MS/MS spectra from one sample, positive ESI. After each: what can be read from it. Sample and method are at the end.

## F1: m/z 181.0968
strong (>30%): 181.096 [C9H13N2O2+ (precursor)] 163.086 [C9H11N2O+ (loss of H2O)]
medium (5-30%): 167.042 121.064 [C8H9O+ (loss of CH4N2O)]
weak (<5%): 165.081 165.053 164.088 162.089 159.971 158.041 155.057 153.027 152.012 147.063 147.043 145.045 138.061 136.074 126.028 122.067 121.038 113.035 109.060 95.048 93.073 84.081 81.070 [C6H9+] 80.049
Annotation: Composition C9H13N2O2+; not identified further. Observed at 0.5 min.

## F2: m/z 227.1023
strong (>30%): 227.102 [C10H15N2O4+ (precursor)] 209.092 [C10H13N2O3+ (loss of H2O)] 181.096 [C9H13N2O2+ (loss of CH2O2)]
medium (5-30%): 210.095 116.069 84.045 [C4H6NO+]
weak (<5%): 219.032 208.048 203.123 199.056 185.181 182.097 181.135 180.097 175.038 174.087 168.066 165.055 158.085 156.077 151.083 146.096 137.095 124.075 117.026 114.066 109.028 91.077
Annotation: Likely formula C10H14N2O4 ([M+H]+, ion C10H15N2O4+). Class: Carboxylic acids and derivatives. Observed at 0.8 min.
Possible structures for C10H14N2O4 [M+H]+ (probability): Cyclo(Pro-Glu), O=C(O)CCC1NC(=O)C2CCCN2C1=O 36% | PyroGlu-Pro, O=C1CCC(C(=O)N2CCCC2C(=O)O)N1 3% | other 61%

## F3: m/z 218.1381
strong (>30%): 218.139 [C10H20NO4+ (precursor)] 200.128 [C10H18NO3+ (loss of H2O)] 172.132 [C9H18NO2+ (loss of CH2O2)] 154.123 [C9H16NO+ (loss of CH2O2 + H2O)]
medium (5-30%): 215.039 213.108 204.055 200.067 195.117 194.056 191.081 189.125 182.118 [C10H16NO2+ (loss of 2 H2O)] 176.106 173.139 173.103 165.193 160.951 155.129 145.086 [C7H13O3+ (loss of C3H7NO)] 136.118 133.075 116.070 [C5H10NO2+] 110.974 109.101 [C8H13+] 109.067 108.044 [C6H6NO+] 96.044 [C5H6NO+]
Annotation: Composition C10H20NO4+; not identified further. Class: Carboxylic acids and derivatives. Observed at 1.9 min.

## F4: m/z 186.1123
strong (>30%): 186.111 [C9H16NO3+ (precursor)] 126.092 [C7H12NO+ (loss of C2H4O2)]
medium (5-30%): 178.076 168.122 168.102 [C9H14NO2+ (loss of H2O)] 167.038 163.937 163.119 162.059 157.100 128.050 127.090 110.069 103.004 83.981 83.085 [C6H11+] 79.053
weak (<5%): 168.141 161.967 149.027 139.108 113.094
Annotation: Composition C9H16NO3+; not identified further. Observed at 2.6 min.

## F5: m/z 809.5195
strong (>30%): 405.264 [C24H37O5+] 387.253 [C24H35O4+] 369.243 [C24H33O3+] 351.232 [C24H31O2+]
medium (5-30%): 407.273 406.268 388.257 370.247 352.236 333.222 324.241 323.237 [C23H31O+] 305.227 [C23H29+] 243.138 [C16H19O2+]
weak (<5%): 403.246 389.264 371.255 341.247 309.183 306.229 223.149 211.148 209.133 199.149 197.133 195.115 163.112 159.118
Annotation: Composition C48H73O10+; not identified further. Class: Steroids and steroid derivatives. Observed at 4.1 min.

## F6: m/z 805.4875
strong (>30%): 403.248 [C24H35O5+] 385.237 [C24H33O4+] 367.228 [C24H31O3+]
medium (5-30%): 404.251 386.242 368.230 349.217 [C24H29O2+] 339.231 [C23H31O2+] 321.222
weak (<5%): 405.258 [C31H33+] 405.189 387.246 369.236 340.233 322.227 257.152 241.124 211.150 197.132
Annotation: Composition C48H69O10+; not identified further. Observed at 4.2 min.

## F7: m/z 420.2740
strong (>30%): 403.248 [C24H35O5+ (loss of NH3)] 385.238 [C24H33O4+ (loss of H2O + NH3)] 367.226 [C24H31O3+ (loss of 2 H2O + NH3)] 339.232 [C23H31O2+ (loss of CH7NO3)]
medium (5-30%): 420.274 [C24H38NO5+ (precursor)] 404.251 386.241 368.229 350.219 349.217 [C24H29O2+ (loss of H9NO3)] 340.238 321.221 [C23H29O+ (loss of CH9NO4)] 303.211 291.179 257.153 243.139 197.133 183.117 147.116
weak (<5%): 387.245 322.224 309.183 273.161 263.179 239.117 225.129 181.098 161.098
Annotation: [M+NH4]+ of C24H34O5. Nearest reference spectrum Dehydrocholic acid, CC(CCC(=O)O)C1CCC2C3C(=O)CC4CC(=O)CCC4(C)C3CC(=O)C12C; the fit is partial, so an isomer is as likely. Class: Steroids and steroid derivatives. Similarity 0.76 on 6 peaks. Observed at 4.2 min.

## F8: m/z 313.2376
strong (>30%): 295.227 [C18H31O3+ (loss of H2O)] 141.127 [C9H17O+]
medium (5-30%): 311.210 297.239 296.225 295.136 293.147 280.038 278.232 277.216 [C18H29O2+ (loss of 2 H2O)] 269.105 249.192 213.055 206.993 189.113 169.122 [C10H17O2+] 163.974 161.136 153.093 136.924 131.083 125.096 [C8H13O+] 119.086 111.082 109.100 [C8H13+] 99.082 93.069 85.064 [C5H9O+]
Annotation: Composition C18H33O4+; not identified further. Observed at 4.5 min.

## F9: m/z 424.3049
strong (>30%): 424.305 [C24H42NO5+ (precursor)] 371.257 [C24H35O3+ (loss of 2 H2O + NH3)]
medium (5-30%): 422.290 406.269 389.273 372.265 [C24H36O3+•] 353.246 [C24H33O2+ (loss of H9NO3)] 351.239 335.236 [C24H31O+ (loss of H11NO4)] 239.175 229.156 211.148 [C16H19+] 173.134
weak (<5%): 422.215 373.265 370.251 284.214 283.209 259.171 223.157 219.134 203.107 [C13H15O2+] 197.147 180.099 159.116 [C12H15+] 145.100 [C11H13+] 143.084 124.077
Annotation: Composition C24H42NO5+; not identified further. Class: Steroids and steroid derivatives. Observed at 4.6 min.
Possible structures for C24H38O5 [M+NH4]+ (probability): 3-alpha-7-beta-12-keto, CC(CCC(=O)O)C1CCC2C3C(O)CC4CC(O)CCC4(C)C3CC(=O)C12C 26% | 7-Ketodeoxycholic acid, CC(CCC(=O)O)C1CCC2C3C(=O)CC4CC(O)CCC4(C)C3CC(O)C12C 22% | 3beta,7alpha,12alpha-Trihydroxychol-5-en-24-oic Acid, CC(CCC(=O)O)C1CCC2C3C(O)C=C4CC(O)CCC4(C)C3CC(O)C12C 5% | 3-Dehydrocholic acid, CC(CCC(=O)O)C1CCC2C3C(O)CC4CC(=O)CCC4(C)C3CC(O)C12C 5% | CC(CCC(=O)O)C1CCC2C3C(O)CC4CC(O)CCC4(C)C3C(=O)CC12C 3% | other 39%

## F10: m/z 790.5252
strong (>30%): 409.236 [C26H33O4+] 387.253 [C24H35O4+] 369.243 [C24H33O3+]
medium (5-30%): 404.280 [C24H38NO4+] 388.257 370.245 351.231 [C24H31O2+] 323.237 [C23H31O+]
weak (<5%): 410.238 405.281 389.259 352.236 333.221 324.239
Annotation: Composition C48H72NO8+; not identified further. Another ion of the same compound would help confirm this. Observed at 4.7 min.

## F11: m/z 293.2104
strong (>30%): 275.200 [C18H27O2+ (loss of H2O)]
medium (5-30%): 293.211 [C18H29O3+ (precursor)] 275.165 259.994 243.033 239.178 [C18H23+ (loss of 3 H2O)] 229.196 206.933 202.103 195.098 190.070 183.146 163.106 161.094 160.973 147.081 [C10H11O+] 146.070 145.098 145.065 [C10H9O+] 143.085 [C11H11+] 136.110 132.059 131.082 125.023 [C6H5O3+] 121.101 [C9H13+] 115.071 115.056 107.085 [C8H11+]
Annotation: Composition C18H29O3+; not identified further. Observed at 4.8 min.

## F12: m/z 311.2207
strong (>30%): 311.221 [C18H31O4+ (precursor)] 293.212 [C18H29O3+ (loss of H2O)] 209.117 [C12H17O3+]
medium (5-30%): 309.254 309.199 294.215 275.204 272.116 265.216 [C17H29O2+ (loss of CH2O2)] 257.189 [C18H25O+ (loss of 3 H2O)] 255.129 238.112 237.107 225.111 [C12H17O4+ (loss of C6H14)] 212.126 191.023 187.110 175.106 153.096 149.138 145.096 145.053 137.133 131.086 [C10H11+] 117.091 [C6H13O2+] 109.097 93.067 85.064 [C5H9O+]
Annotation: Composition C18H31O4+; not identified further. Observed at 4.8 min.

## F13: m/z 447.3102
strong (>30%): 429.300 [C27H41O4+ (loss of H2O)]
medium (5-30%): 445.253 430.305 430.260 413.262 412.287 411.289 [C27H39O3+ (loss of 2 H2O)] 409.279 393.277 [C27H37O2+ (loss of 3 H2O)] 387.190 385.225 365.284 [C26H37O+ (loss of CH6O4)] 295.204 286.191 [C19H26O2+•] 269.193 263.181 251.179 236.155 227.143 [C16H19O+] 209.131 [C16H17+] 196.117 175.110 174.105 157.105 147.116 [C11H15+] 145.101 [C11H13+] 133.101 [C10H13+] 109.105
Annotation: Composition C27H43O5+; not identified further. Class: Steroids and steroid derivatives. Observed at 4.9 min.
Possible structures for C27H42O5 [M+H]+ (probability): CC(CCC(=O)O)C1CCC2(C)C3C(=O)CC4C(C)(C)C(O)CCC4(C)C3C(=O)CC12C 21% | CC1CCC2(OC1)OC1CC3C4CCC5CC(O)CCC5(C)C4C(=O)C(O)C3(C)C1C2C 21% | CC1CCC2(OC1)OC1CC3C4CC(=O)C5(O)CC(O)CCC5(C)C4CCC3(C)C1C2C 8% | other 50%

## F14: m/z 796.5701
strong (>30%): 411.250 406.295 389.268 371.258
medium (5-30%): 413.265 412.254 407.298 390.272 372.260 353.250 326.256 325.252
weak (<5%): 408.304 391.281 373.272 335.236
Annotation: Not annotated. Observed at 5.1 min.

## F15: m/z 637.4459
strong (>30%): 319.226 [C20H31O3+] 273.221 [C19H29O+]
medium (5-30%): 320.229 302.219 301.217 274.226 255.211 [C19H27+]
weak (<5%): 637.445 [C40H61O6+ (precursor)] 337.236 [C20H33O4+] 283.205 [C20H27O+] 256.216 199.149 193.122 177.128 173.132 165.127 159.118 147.118 139.111 135.118 133.100 121.100
Annotation: Composition C40H61O6+; not identified further. Observed at 5.3 min.

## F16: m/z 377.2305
strong (>30%): 341.211 [C22H29O3+ (loss of 2 H2O)]
medium (5-30%): 359.223 342.217 324.205 323.199 [C22H27O2+ (loss of 3 H2O)] 277.147 263.130 247.140 201.128 199.112 [C14H15O+] 197.081 [C10H13O4+] 191.066 183.079 161.059 [C10H9O2+] 157.063 151.042 149.135 147.119 147.080 [C10H11O+] 145.106 145.065 [C10H9O+] 135.047 133.065 [C9H9O+] 119.086 [C9H11+] 107.086 95.084 [C7H11+] 81.071 [C6H9+]
weak (<5%): 79.053 [C6H7+]
Annotation: Composition C22H33O5+; not identified further. Observed at 5.4 min.

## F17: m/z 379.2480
strong (>30%): 343.226 [C22H31O3+ (loss of 2 H2O)]
medium (5-30%): 359.273 350.948 344.230 341.212 325.213 315.215 [C17H31O5+ (loss of C5H4)] 297.224 273.182 221.075 191.070 [C11H11O3+] 189.100 175.075 [C11H11O2+] 161.103 161.060 [C10H9O2+] 152.044 151.038 [C8H7O3+] 149.059 [C9H9O2+] 147.081 [C10H11O+] 137.131 [C10H17+] 133.064 [C9H9O+] 109.099 107.047 95.085 [C7H11+] 81.069
weak (<5%): 289.178 141.069 [C11H9+] 121.097
Annotation: Composition C22H35O5+; not identified further. Observed at 5.5 min.

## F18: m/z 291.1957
strong (>30%): 249.183 [C16H25O2+ (loss of C2H2O)]
medium (5-30%): 291.196 [C18H27O3+ (precursor)] 280.921 250.188 233.154 [C15H21O2+ (loss of C3H6O)] 219.138 [C14H19O2+ (loss of C4H8O)] 191.105 [C12H15O2+] 135.011 131.088 129.069 [C10H9+] 97.101 [C7H13+] 89.060
weak (<5%): 283.123 280.188 278.152 270.106 257.110 242.112 207.085 205.115 187.149 161.095 158.933 145.098 137.133 [C10H17+] 135.117 [C10H15+] 130.077 119.084
Annotation: Composition C18H27O3+; not identified further. Observed at 5.6 min.
Possible structures for C18H26O3 [M+H]+ (probability): Octinoxate, CCCCC(CC)COC(=O)C=Cc1ccc(OC)cc1 26% | COc1cc(C)c(OC(C)=O)c2c1C(C)CCC2C(C)C 4% | other 70%

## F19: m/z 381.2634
strong (>30%): 345.242 [C22H33O3+ (loss of 2 H2O)]
medium (5-30%): 363.250 346.246 327.230 [C22H31O2+ (loss of 3 H2O)] 191.070 [C11H11O3+] 185.097 [C13H13O+] 161.061 159.081 [C11H11O+] 151.040 147.080 [C10H11O+] 145.065 [C10H9O+] 133.064 [C9H9O+] 107.049 [C7H7O+]
weak (<5%): 317.248 [C21H33O2+ (loss of CH2O2 + H2O)] 309.219 299.238 215.108 197.092 187.112 187.074 186.099 173.095 160.083 149.061 146.067 109.103 95.086 85.100
Annotation: Composition C22H37O5+; not identified further. Class: Fatty Acyls. Observed at 6.0 min.

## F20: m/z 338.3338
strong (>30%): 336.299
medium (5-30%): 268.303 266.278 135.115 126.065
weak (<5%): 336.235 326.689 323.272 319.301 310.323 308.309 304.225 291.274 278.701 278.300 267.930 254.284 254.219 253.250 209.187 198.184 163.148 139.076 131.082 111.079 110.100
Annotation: No confident match or formula. Observed at 7.1 min.

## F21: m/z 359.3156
strong (>30%): 341.305 [C21H41O3+ (loss of H2O)] 267.267 [C18H35O+ (loss of C3H8O3)] 95.086 [C7H11+]
medium (5-30%): 357.277 342.302 285.289 268.291 268.011 249.254 190.166 153.167 151.098 145.099 144.091 137.134 135.105 123.118 111.125 109.101 [C8H13+] 99.119 97.100 95.061 89.058 86.103 85.099 82.072 81.070 [C6H9+] 75.042
Annotation: Composition C21H43O4+; not identified further. Class: Glycerolipids. Observed at 7.8 min.

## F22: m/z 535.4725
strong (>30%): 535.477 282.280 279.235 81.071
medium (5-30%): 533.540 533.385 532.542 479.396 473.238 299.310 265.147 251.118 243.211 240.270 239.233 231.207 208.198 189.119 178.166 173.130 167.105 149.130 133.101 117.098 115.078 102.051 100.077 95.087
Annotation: Not annotated. Observed at 9.1 min.

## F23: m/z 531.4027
strong (>30%): 431.385 430.381 [C29H50O2+•] 165.090 [C10H13O2+]
medium (5-30%): 531.403 [C33H55O5+ (precursor)] 432.390 265.107 [C14H17O5+] 166.093 164.083 [C10H12O2+•]
weak (<5%): 266.110 205.123 149.095 [C10H13O+]
Annotation: [M+H]+ of C33H54O5: vitamin e succinate, Cc1c(C)c2c(c(C)c1OC(=O)CCC(=O)O)CCC(C)(CCCC(C)CCCC(C)CCCC(C)C)O2, or an isomer much like it. Class: Prenol lipids. Observed at 9.2 min.
Possible structures for C33H54O5 [M+H]+ (probability): vitamin e succinate, Cc1c(C)c2c(c(C)c1OC(=O)CCC(=O)O)CCC(C)(CCCC(C)CCCC(C)CCCC(C)C)O2 92% | other 8%

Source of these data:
Species: Homo sapiens
Acquired on: maXis
Study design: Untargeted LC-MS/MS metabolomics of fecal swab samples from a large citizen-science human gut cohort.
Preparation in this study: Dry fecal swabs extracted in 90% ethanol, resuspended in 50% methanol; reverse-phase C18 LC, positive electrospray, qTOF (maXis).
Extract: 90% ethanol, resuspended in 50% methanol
Material: feces
Clinical group: healthy
Project: AmericanGut3K dataset
